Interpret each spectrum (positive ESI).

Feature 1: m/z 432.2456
432.247 7 C18H34N5O7+ (precursor)
233.150 7 C10H21N2O4+ (C8H13N3O3 lost)
200.103 37 C8H14N3O3+
187.072 8 C7H11N2O4+
183.076 21 C8H11N2O3+
175.119 8 C6H15N4O2+
173.092 10 C7H13N2O3+
147.077 26 C5H11N2O3+
130.050 7 C5H8NO3+
129.102 30 C6H13N2O+
110.072 9 C5H8N3+
101.071 7 C4H9N2O+
89.071 10 C3H9N2O+
86.096 100 C5H12N+
84.081 27 C5H10N+
84.045 11 C4H6NO+
72.081 28 C4H10N+
70.065 19 C4H8N+
Interpretation: Likely formula C18H33N5O7 ([M+H]+, ion C18H34N5O7+). Observed at 0.6 min.

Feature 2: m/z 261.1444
243.133 34 C11H19N2O4+ (H2O lost)
242.150 6
200.146 3
198.132 5
197.128 55 C10H17N2O2+ (CH2O2 + H2O lost)
147.112 23 C6H15N2O2+ (C5H6O3 lost)
132.102 45 C6H14NO2+ (C5H7NO3 lost)
130.087 8 C6H12NO2+ (C5H9NO3 lost)
129.102 31 C6H13N2O+ (C5H8O4 lost)
120.081 4 C8H10N+ (C3H11NO5 lost)
102.055 7 C4H8NO2+ (C7H13NO3 lost)
86.096 100 C5H12N+ (C6H9NO5 lost)
84.081 44 C5H10N+ (C6H11NO5 lost)
84.044 52 C4H6NO+ (C7H15NO4 lost)
70.066 3
Interpretation: Likely formula C11H20N2O5 ([M+H]+, ion C11H21N2O5+). Observed at 0.6 min.
Candidates for C11H20N2O5 [M+H]+, with the chance of each: Glu-Leu, CC(C)CC(NC(=O)C(N)CCC(=O)O)C(=O)O, p=0.19; glutamylisoleucine, CCC(C)C(NC(=O)C(N)CCC(=O)O)C(=O)O, p=0.10; none of these, p=0.71

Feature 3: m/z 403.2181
309.969 7
220.901 5
203.140 12 C9H19N2O3+
201.087 24 C8H13N2O4+
175.120 6
173.092 7 C7H13N2O3+
155.082 6 C7H11N2O2+
129.102 8 C6H13N2O+
86.096 100 C5H12N+
84.045 5 C4H6NO+
72.081 29 C4H10N+
67.026 5
Interpretation: Likely formula C17H30N4O7 ([M+H]+, ion C17H31N4O7+). Observed at 0.8 min.

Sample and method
Source: Rattus
MS platform: Q Exactive
Preparation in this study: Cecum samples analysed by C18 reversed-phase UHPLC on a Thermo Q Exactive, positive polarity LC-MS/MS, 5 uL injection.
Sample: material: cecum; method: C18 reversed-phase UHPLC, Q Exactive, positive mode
Title: SEED - Rat Cecum
